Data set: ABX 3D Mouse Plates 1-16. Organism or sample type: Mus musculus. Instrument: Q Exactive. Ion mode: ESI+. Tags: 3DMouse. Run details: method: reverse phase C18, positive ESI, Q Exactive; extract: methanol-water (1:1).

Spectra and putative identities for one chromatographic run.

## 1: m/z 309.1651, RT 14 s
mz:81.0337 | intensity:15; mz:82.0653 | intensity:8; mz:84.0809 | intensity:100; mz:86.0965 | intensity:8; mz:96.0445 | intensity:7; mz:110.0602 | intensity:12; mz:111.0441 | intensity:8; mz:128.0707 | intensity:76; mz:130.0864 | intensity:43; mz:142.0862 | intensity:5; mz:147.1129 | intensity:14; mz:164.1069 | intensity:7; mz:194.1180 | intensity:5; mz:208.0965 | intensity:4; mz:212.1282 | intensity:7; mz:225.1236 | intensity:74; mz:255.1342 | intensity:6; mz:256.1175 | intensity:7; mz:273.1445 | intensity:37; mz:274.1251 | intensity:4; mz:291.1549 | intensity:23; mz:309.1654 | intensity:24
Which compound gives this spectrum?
Level 2: fructosyl-lysine | C12H24N2O7 | [M+H]+ | C(O)(C(O)CO)C(O)C(=O)CNCCCCC(N)C(=O)O.
Peak assignments: m/z 81.0337 C5H5O+ | m/z 82.0653 C5H8N+ | m/z 84.0809 C5H10N+ | m/z 86.0965 C5H12N+ | m/z 96.0445 C5H6NO+ | m/z 110.0602 C6H8NO+ | m/z 111.0441 C6H7O2+ | m/z 128.0707 C6H10NO2+ | m/z 130.0864 C6H12NO2+ (piece *CCCCC(N)C(=O)O) | m/z 147.1129 C6H15N2O2+ (piece *NCCCCC(N)C(=O)O) | m/z 164.1069 C10H14NO+ | m/z 194.1180 C11H16NO2+ | m/z 212.1282 C11H18NO3+ | m/z 225.1236 C11H17N2O3+ | m/z 255.1342 C12H19N2O4+ | m/z 256.1175 C12H18NO5+ | m/z 273.1445 C12H21N2O5+ | m/z 291.1549 C12H23N2O6+ | m/z 309.1654 C12H25N2O7+ precursor

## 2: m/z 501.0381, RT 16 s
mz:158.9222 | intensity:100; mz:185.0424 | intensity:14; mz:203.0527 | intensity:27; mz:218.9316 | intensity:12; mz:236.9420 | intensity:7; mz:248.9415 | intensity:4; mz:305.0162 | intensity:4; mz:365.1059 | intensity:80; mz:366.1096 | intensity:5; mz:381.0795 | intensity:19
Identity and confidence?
Unassigned.

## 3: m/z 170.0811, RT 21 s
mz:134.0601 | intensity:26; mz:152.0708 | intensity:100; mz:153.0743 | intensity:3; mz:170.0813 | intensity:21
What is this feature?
Best structure, with high confidence: pyridoxine, Cc1ncc(CO)c(CO)c1O (C8H11NO3, [M+H]+).
Peak assignments: m/z 134.0601 C8H8NO+ | m/z 152.0708 C8H10NO2+ | m/z 170.0813 C8H12NO3+ precursor
Candidates for C8H11NO3 [M+H]+, with the chance of each: pyridoxine, Cc1ncc(CO)c(CO)c1O (90%) | none of these (10%)

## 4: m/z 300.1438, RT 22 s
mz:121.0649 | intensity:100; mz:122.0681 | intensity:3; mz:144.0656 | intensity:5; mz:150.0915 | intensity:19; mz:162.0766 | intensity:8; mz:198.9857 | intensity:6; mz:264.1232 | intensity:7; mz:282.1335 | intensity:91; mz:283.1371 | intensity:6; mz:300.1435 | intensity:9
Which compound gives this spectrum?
Ion C14H22NO6+, likely [M+H]+ of C14H21NO6; structure open.
Peak assignments: m/z 121.0649 C8H9O+ | m/z 144.0656 C6H10NO3+ | m/z 150.0915 C9H12NO+ | m/z 162.0766 C6H12NO4+ | m/z 264.1232 C14H18NO4+ | m/z 282.1335 C14H20NO5+ | m/z 300.1435 C14H22NO6+ precursor
Candidates for C14H21NO6 [M+H]+, with the chance of each: Oc1ccc(CCNCC2(O)OCC(O)C(O)C2O)cc1 (in silico) (6%) | OCC1OC(O)(CNCCc2ccc(O)cc2)C(O)C1O (in silico) (5%) | none of these (89%)

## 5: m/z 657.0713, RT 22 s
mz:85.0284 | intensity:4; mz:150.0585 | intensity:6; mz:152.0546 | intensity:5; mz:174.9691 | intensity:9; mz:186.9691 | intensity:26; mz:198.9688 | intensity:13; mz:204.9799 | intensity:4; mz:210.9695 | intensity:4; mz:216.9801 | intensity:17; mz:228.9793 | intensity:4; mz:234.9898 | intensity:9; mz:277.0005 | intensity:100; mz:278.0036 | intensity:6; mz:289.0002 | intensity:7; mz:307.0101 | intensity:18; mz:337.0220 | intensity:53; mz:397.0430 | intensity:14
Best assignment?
Unknown.

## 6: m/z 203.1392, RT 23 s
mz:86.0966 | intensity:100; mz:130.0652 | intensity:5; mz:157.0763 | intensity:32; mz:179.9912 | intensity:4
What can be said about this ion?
Ion C9H19N2O3+, likely [M+H]+ of C9H18N2O3; structure open. Class: Carboxylic acids and derivatives.
Peak assignments: m/z 86.0966 C5H12N+
Candidates for C9H18N2O3 [M+H]+, with the chance of each: Ala-Ile, CCC(C)C(NC(=O)C(C)N)C(=O)O (23%) | Ala-Leu, CC(C)CC(NC(=O)C(C)N)C(=O)O (4%) | none of these (73%)

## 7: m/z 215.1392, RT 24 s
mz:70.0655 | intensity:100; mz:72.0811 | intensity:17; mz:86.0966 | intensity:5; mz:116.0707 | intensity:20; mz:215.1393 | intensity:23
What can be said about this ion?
Putatively H-Pro-Val-OH (C10H18N2O3, [M+H]+): CC(C)C(NC(=O)C1CCCN1)C(=O)O. Belongs to Organic acids and derivatives / Carboxylic acids and derivatives.
Peak assignments: m/z 70.0655 C4H8N+ pyrrolinium (proline/pyrrolidine immonium) | m/z 72.0811 C4H10N+ valine immonium | m/z 86.0966 C5H12N+ | m/z 116.0707 C5H10NO2+ (piece *NC(C(=O)O)C(C)C) | m/z 215.1393 C10H19N2O3+ precursor

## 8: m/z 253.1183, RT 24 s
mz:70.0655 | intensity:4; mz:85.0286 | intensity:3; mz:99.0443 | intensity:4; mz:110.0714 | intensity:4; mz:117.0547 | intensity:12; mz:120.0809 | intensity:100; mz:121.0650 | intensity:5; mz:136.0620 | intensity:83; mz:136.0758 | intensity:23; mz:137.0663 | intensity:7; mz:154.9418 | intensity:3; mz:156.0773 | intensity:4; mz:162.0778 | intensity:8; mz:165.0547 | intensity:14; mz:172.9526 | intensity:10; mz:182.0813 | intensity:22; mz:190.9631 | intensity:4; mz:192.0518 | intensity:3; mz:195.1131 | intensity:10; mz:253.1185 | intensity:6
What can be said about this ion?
Ion C12H17N2O4+, likely [M+H]+ of C12H16N2O4; structure open. Class: Carboxylic acids and derivatives.
Peak assignments: m/z 99.0443 C5H7O2+ | m/z 117.0547 C5H9O3+ | m/z 120.0809 C8H10N+ | m/z 121.0650 C8H9O+ | m/z 136.0758 C8H10NO+ | m/z 165.0547 C9H9O3+ | m/z 182.0813 C9H12NO3+ | m/z 195.1131 C10H15N2O2+ | m/z 253.1185 C12H17N2O4+ precursor
Candidates for C12H16N2O4 [M+H]+, with the chance of each: H-Phe-Ser-OH, NC(Cc1ccccc1)C(=O)NC(CO)C(=O)O (38%) | none of these (62%)
